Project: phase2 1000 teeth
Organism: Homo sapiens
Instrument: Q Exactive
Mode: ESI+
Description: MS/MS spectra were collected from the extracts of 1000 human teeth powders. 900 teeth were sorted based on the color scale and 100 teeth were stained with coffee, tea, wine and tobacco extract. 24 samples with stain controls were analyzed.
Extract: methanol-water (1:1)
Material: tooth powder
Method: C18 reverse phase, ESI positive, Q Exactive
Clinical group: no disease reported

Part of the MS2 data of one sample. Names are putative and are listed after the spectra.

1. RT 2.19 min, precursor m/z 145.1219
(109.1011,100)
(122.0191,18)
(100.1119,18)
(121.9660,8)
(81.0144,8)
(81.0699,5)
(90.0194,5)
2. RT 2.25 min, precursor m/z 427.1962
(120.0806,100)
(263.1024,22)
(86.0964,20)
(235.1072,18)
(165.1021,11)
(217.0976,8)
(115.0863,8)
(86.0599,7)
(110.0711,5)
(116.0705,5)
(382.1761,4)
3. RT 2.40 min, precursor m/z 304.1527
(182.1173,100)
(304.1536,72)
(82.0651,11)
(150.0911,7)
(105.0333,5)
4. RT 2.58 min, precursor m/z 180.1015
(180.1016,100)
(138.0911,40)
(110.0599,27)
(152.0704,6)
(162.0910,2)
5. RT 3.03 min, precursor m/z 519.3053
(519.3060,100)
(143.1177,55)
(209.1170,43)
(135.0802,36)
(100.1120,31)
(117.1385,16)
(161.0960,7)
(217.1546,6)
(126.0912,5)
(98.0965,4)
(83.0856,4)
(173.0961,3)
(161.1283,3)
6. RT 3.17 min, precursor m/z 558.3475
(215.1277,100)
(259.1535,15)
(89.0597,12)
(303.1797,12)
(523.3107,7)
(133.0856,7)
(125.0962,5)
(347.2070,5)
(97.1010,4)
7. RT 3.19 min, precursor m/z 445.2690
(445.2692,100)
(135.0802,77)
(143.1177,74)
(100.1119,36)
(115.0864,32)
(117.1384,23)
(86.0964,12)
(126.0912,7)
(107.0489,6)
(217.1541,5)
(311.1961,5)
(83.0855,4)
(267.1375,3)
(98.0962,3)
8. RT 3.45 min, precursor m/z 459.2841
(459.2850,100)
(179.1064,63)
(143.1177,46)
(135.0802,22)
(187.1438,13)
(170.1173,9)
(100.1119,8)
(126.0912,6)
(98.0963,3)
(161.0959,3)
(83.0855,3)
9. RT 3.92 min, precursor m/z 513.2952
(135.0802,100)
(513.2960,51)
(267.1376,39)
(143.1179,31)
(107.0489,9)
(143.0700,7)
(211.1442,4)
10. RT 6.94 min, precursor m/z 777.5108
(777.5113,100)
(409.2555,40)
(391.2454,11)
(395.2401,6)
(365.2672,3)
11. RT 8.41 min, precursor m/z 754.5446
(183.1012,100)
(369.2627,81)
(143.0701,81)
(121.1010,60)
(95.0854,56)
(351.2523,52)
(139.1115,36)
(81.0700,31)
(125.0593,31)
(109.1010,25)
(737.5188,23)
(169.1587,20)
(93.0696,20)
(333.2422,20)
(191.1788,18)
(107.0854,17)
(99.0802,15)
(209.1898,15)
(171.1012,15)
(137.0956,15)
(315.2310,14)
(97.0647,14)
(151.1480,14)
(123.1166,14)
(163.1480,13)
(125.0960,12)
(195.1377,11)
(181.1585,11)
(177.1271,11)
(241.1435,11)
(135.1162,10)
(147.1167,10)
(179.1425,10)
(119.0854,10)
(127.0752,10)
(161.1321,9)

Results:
1 (145.1219): Likely formula C8H16O2 ([M+H]+, ion C8H17O2+). Class: Organooxygen compounds.
Assigned peaks: m/z 109.1011 C8H13+ (2 H2O lost); m/z 81.0699 C6H9+ (C2H8O2 lost)
2 (427.1962): Likely formula C22H26N4O5 ([M+H]+, ion C22H27N4O5+).
Assigned peaks: m/z 382.1761 C21H24N3O4+ (CH3NO lost); m/z 263.1024 C13H15N2O4+; m/z 235.1072 C12H15N2O3+; m/z 217.0976 C12H13N2O2+; m/z 165.1021 C9H13N2O+; m/z 120.0806 C8H10N+; m/z 116.0705 C5H10NO2+; m/z 115.0863 C5H11N2O+; m/z 110.0711 C5H8N3+; m/z 86.0964 C5H12N+; m/z 86.0599 C4H8NO+
Candidates for C22H26N4O5 [M+H]+, with the chance of each: NC(=O)C(Cc1ccccc1)NC(=O)C(CC(=O)O)NC(=O)C(N)Cc1ccccc1 (in silico) 17%; none of these 83%
3 (304.1527): Neutral formula C17H21NO4 ([M+H]+); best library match Cocaine, SMILES COC(=O)C1C(OC(=O)c2ccccc2)CC2CCC1N2C. (Benzene and substituted derivatives).
Assigned peaks: m/z 304.1536 C17H22NO4+ (precursor); m/z 182.1173 C10H16NO2+ (*C1CC2CCC(C1C(=O)OC)N2C); m/z 150.0911 C9H12NO+; m/z 105.0333 C7H5O+ benzoyl; m/z 82.0651 C5H8N+
4 (180.1015): Neutral formula C10H13NO2 ([M+H]+); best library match phenacetin, SMILES CCOc1ccc(NC(C)=O)cc1. Ambiguous: propham (CC(C)OC(=O)Nc1ccccc1) fits too. Class: Benzene and substituted derivatives.
Assigned peaks: m/z 180.1016 C10H14NO2+ (precursor); m/z 162.0910 C10H12NO+ (H2O lost); m/z 152.0704 C8H10NO2+ (C2H4 lost); m/z 138.0911 C8H12NO+ (C2H2O lost); m/z 110.0599 C6H8NO+ (C4H6O lost)
5 (519.3053): The ion is C28H43N2O7+. Class: Benzene and substituted derivatives.
Assigned peaks: m/z 519.3060 C28H43N2O7+ (precursor); m/z 217.1546 C10H21N2O3+; m/z 209.1170 C12H17O3+; m/z 173.0961 C12H13O+; m/z 161.1283 C7H17N2O2+; m/z 161.0960 C11H13O+; m/z 143.1177 C7H15N2O+; m/z 135.0802 C9H11O+; m/z 126.0912 C7H12NO+; m/z 117.1385 C6H17N2+; m/z 100.1120 C6H14N+; m/z 98.0965 C6H12N+; m/z 83.0856 C6H11+
6 (558.3475): Likely formula C25H48O12 ([M+NH4]+, ion C25H52NO12+).
Assigned peaks: m/z 523.3107 C25H47O11+ (H2O + NH3 lost); m/z 303.1797 C15H27O6+; m/z 259.1535 C13H23O5+; m/z 215.1277 C11H19O4+; m/z 133.0856 C6H13O3+; m/z 125.0962 C8H13O+; m/z 97.1010 C7H13+; m/z 89.0597 C4H9O2+
Candidates for C25H48O12 [M+NH4]+, with the chance of each: O=C(O)CCCCCCCC(=O)OCCOCCOCCOCCOCCOCCOCCOCCO (in silico) 13%; O=C(CCCCCCCC(=O)OCCOCCOCCOCCO)OCCOCCOCCOCCO (in silico) 9%; none of these 78%
7 (445.2690): Likely formula C25H36N2O5 ([M+H]+, ion C25H37N2O5+). Class: Benzene and substituted derivatives.
Assigned peaks: m/z 445.2692 C25H37N2O5+ (precursor); m/z 311.1961 C16H27N2O4+; m/z 267.1375 C18H19O2+; m/z 217.1541 C10H21N2O3+; m/z 143.1177 C7H15N2O+; m/z 135.0802 C9H11O+; m/z 126.0912 C7H12NO+; m/z 117.1384 C6H17N2+; m/z 115.0864 C5H11N2O+; m/z 107.0489 C7H7O+; m/z 100.1119 C6H14N+; m/z 98.0962 C6H12N+; m/z 86.0964 C5H12N+; m/z 83.0855 C6H11+
Candidates for C25H36N2O5 [M+H]+, with the chance of each: CC(C)(c1ccc(O)cc1)c1ccc(OCC(O)COC(=O)NCCCCCCN)cc1 (in silico) 21%; none of these 79%
8 (459.2841): Likely formula C26H38N2O5 ([M+H]+, ion C26H39N2O5+). Class: Benzene and substituted derivatives.
Assigned peaks: m/z 459.2850 C26H39N2O5+ (precursor); m/z 187.1438 C9H19N2O2+; m/z 179.1064 C11H15O2+; m/z 170.1173 C9H16NO2+; m/z 161.0959 C11H13O+; m/z 143.1177 C7H15N2O+; m/z 135.0802 C9H11O+; m/z 126.0912 C7H12NO+; m/z 100.1119 C6H14N+; m/z 98.0963 C6H12N+; m/z 83.0855 C6H11+
Candidates for C26H38N2O5 [M+H]+, with the chance of each: CC(C)(c1ccc(OCCO)cc1)c1ccc(OCCOC(=O)NCCCCCCN)cc1 (in silico) 20%; none of these 80%
9 (513.2952): The ion is C29H41N2O6+. Class: Benzene and substituted derivatives.
Assigned peaks: m/z 513.2960 C29H41N2O6+ (precursor); m/z 267.1376 C18H19O2+; m/z 211.1442 C11H19N2O2+; m/z 143.1179 C7H15N2O+; m/z 143.0700 C7H11O3+; m/z 135.0802 C9H11O+; m/z 107.0489 C7H7O+
10 (777.5108): No confident match or formula.
11 (754.5446): Ion formula probably C42H76NO10+.
Assigned peaks: m/z 737.5188 C42H73O10+ (NH3 lost); m/z 369.2627 C21H37O5+; m/z 351.2523 C21H35O4+; m/z 333.2422 C21H33O3+; m/z 315.2310 C21H31O2+; m/z 241.1435 C13H21O4+; m/z 209.1898 C14H25O+; m/z 195.1377 C12H19O2+; m/z 191.1788 C14H23+; m/z 183.1012 C10H15O3+; m/z 181.1585 C12H21O+; m/z 179.1425 C12H19O+; m/z 177.1271 C12H17O+; m/z 171.1012 C9H15O3+; m/z 169.1587 C11H21O+; m/z 163.1480 C12H19+; m/z 161.1321 C12H17+; m/z 151.1480 C11H19+; m/z 147.1167 C11H15+; m/z 143.0701 C7H11O3+; m/z 139.1115 C9H15O+; m/z 137.0956 C9H13O+; m/z 135.1162 C10H15+; m/z 127.0752 C7H11O2+; m/z 125.0960 C8H13O+; m/z 125.0593 C7H9O2+; m/z 123.1166 C9H15+; m/z 121.1010 C9H13+; m/z 119.0854 C9H11+; m/z 109.1010 C8H13+; m/z 107.0854 C8H11+; m/z 99.0802 C6H11O+; m/z 97.0647 C6H9O+; m/z 95.0854 C7H11+; m/z 93.0696 C7H9+; m/z 81.0700 C6H9+
